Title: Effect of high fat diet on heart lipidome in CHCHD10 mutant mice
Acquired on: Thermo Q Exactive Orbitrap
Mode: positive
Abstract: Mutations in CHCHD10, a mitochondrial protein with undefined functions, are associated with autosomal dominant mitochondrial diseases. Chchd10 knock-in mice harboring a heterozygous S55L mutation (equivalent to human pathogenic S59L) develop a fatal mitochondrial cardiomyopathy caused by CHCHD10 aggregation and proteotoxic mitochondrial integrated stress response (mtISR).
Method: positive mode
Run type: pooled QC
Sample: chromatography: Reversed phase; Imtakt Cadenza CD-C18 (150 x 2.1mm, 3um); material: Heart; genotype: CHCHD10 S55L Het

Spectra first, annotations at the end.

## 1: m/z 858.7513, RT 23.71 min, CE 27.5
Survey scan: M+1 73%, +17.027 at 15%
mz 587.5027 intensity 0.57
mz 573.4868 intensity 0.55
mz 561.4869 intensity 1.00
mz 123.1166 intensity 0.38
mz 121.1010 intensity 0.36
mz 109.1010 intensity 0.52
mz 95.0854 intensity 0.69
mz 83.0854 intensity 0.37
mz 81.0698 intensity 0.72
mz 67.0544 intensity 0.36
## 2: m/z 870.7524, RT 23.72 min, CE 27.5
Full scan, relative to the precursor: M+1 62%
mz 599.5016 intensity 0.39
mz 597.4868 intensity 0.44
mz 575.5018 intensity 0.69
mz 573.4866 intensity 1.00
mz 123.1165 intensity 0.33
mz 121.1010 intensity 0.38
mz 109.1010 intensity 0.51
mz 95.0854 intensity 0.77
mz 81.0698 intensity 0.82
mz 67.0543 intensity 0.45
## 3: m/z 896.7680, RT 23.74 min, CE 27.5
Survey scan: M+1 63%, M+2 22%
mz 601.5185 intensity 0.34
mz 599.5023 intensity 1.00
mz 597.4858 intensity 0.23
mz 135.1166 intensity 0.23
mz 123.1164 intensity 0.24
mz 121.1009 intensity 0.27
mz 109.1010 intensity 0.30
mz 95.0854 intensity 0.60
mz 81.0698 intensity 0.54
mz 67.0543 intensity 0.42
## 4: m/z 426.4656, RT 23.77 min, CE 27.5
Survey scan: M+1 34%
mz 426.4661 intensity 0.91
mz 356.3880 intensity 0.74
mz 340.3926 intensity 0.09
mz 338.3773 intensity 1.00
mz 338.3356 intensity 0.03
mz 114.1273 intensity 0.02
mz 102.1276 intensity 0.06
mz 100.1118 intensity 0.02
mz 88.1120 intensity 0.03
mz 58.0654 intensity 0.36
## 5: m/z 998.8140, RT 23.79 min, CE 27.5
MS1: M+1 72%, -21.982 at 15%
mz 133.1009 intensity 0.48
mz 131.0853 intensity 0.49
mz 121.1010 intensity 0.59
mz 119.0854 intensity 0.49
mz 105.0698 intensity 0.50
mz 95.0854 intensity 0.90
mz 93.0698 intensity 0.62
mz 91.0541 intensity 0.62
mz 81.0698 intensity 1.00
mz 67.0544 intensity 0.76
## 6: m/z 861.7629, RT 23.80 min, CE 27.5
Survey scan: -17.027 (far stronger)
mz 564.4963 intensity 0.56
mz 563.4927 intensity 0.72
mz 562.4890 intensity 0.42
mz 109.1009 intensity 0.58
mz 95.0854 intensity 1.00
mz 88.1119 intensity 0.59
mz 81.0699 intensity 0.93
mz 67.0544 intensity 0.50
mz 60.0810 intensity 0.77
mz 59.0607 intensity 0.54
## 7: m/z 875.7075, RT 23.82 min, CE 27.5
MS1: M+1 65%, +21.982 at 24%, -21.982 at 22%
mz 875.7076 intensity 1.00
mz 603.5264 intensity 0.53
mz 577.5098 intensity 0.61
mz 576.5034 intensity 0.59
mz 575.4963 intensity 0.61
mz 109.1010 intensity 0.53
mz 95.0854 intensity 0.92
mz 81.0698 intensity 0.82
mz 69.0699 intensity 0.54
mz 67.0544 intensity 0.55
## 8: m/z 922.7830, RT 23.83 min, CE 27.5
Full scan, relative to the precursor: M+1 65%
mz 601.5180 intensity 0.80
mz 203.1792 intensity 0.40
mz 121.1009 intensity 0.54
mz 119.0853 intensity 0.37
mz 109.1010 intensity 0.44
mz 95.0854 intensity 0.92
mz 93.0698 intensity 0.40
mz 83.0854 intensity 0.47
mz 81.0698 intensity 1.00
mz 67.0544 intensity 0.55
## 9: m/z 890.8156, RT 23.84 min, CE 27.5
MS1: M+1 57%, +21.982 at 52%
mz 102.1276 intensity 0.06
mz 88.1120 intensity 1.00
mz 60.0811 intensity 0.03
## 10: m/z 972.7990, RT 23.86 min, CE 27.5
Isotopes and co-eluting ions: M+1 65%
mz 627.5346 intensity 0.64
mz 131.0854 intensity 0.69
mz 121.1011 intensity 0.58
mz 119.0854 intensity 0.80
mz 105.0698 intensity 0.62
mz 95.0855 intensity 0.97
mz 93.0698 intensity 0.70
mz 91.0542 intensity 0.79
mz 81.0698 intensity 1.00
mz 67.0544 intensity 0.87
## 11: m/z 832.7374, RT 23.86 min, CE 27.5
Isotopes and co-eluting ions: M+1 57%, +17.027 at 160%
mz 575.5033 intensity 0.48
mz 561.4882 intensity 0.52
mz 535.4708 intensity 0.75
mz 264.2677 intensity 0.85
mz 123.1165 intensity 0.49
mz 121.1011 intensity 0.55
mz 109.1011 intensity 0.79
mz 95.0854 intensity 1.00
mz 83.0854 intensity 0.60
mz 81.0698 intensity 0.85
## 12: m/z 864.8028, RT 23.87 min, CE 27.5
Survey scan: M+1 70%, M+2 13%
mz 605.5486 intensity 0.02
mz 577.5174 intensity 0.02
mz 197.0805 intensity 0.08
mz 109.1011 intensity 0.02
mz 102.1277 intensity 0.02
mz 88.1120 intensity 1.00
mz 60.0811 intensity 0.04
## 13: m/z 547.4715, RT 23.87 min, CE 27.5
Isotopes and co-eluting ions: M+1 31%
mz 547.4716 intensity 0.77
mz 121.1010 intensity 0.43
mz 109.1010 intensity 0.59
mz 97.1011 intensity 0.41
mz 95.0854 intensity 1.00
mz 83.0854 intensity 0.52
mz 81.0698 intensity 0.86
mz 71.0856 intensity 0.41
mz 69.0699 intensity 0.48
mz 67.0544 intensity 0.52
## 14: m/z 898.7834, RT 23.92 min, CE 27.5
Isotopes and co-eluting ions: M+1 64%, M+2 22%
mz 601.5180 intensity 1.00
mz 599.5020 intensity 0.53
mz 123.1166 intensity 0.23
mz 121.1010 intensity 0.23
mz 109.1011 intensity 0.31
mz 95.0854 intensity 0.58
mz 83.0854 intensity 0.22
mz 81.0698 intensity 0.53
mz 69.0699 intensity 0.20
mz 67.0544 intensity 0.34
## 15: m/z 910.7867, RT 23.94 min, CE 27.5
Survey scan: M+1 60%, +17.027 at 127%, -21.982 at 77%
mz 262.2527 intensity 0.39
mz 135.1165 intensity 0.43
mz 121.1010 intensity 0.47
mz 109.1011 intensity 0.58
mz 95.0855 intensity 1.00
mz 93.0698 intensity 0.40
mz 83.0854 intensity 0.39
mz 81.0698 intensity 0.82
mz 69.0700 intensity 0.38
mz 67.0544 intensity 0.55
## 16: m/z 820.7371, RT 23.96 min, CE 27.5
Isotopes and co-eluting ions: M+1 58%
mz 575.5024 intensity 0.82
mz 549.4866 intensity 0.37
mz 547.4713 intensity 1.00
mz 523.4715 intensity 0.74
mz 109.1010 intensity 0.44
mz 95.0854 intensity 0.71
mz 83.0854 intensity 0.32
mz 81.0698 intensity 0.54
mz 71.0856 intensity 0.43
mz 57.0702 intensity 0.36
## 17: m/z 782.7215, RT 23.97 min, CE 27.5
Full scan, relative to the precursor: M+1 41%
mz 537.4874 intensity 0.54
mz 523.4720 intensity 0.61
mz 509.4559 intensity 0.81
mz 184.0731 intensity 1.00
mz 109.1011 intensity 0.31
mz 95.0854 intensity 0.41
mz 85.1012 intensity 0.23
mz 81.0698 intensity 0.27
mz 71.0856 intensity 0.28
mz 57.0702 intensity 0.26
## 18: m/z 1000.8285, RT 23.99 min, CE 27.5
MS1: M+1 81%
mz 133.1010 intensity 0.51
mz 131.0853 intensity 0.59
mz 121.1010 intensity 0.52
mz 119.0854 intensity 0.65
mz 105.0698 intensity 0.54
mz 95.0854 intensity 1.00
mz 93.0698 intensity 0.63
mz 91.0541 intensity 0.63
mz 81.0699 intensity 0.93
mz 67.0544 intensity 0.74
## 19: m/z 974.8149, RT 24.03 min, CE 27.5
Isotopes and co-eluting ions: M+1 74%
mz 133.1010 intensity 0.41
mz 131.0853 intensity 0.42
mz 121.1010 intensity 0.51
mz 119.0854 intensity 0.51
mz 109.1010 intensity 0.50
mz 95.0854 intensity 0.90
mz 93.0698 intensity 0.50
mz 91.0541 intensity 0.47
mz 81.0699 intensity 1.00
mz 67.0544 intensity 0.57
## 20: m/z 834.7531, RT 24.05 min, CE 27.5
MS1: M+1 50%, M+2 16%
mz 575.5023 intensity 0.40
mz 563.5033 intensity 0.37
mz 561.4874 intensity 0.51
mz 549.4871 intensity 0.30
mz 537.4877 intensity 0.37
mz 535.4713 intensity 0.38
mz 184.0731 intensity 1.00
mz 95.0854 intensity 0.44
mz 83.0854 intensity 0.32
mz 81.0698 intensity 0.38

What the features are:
1 (858.7513): [M+NH4]+ of TG 51:4, C54H96O6 (rule-based lipid annotation).
2 (870.7524): Level 3: TG 52:5 | C55H96O6 | [M+NH4]+.
3 (896.7680): [M+NH4]+ of TG 54:6, C57H98O6 (rule-based lipid annotation).
4 (426.4656): The ion is C28H60NO+. Class: Organonitrogen compounds.
5 (998.8140): The ion is C65H108NO6+. Class: Glycerolipids.
6 (861.7629): The ion is C53H101N2O6+. Another ion of the same compound would help confirm this.
7 (875.7075): Ion formula probably C55H96NaO6+.
8 (922.7830): Level 3: TG 56:7 | C59H100O6 | [M+NH4]+.
9 (890.8156): The ion is C56H108NO6+. Class: Glycerolipids.
10 (972.7990): Lipid: TG 60:10 (C63H102O6, [M+NH4]+). Only the total of carbons and double bonds is known.
11 (832.7374): The ion is C52H98NO6+. Class: Glycerolipids.
12 (864.8028): The ion is C54H106NO6+. Class: Glycerolipids.
13 (547.4715): The ion is C35H63O4+. Class: Glycerolipids.
14 (898.7834): triacylglycerol; TG 54:5; C57H100O6; [M+NH4]+.
15 (910.7867): The ion is C58H104NO6+. Class: Glycerolipids.
16 (820.7371): Level 3: TG 48:2 | C51H94O6 | [M+NH4]+. Sum composition; the individual chains are not resolved.
17 (782.7215): [M+NH4]+ of TG 45:0, C48H92O6 (rule-based lipid annotation). Sum composition; the individual chains are not resolved.
18 (1000.8285): The ion is C65H110NO6+. Class: Glycerolipids.
19 (974.8149): Ion formula probably C63H108NO6+.
20 (834.7531): Lipid: TG 49:2 (C52H96O6, [M+NH4]+). Sum composition; the individual chains are not resolved.
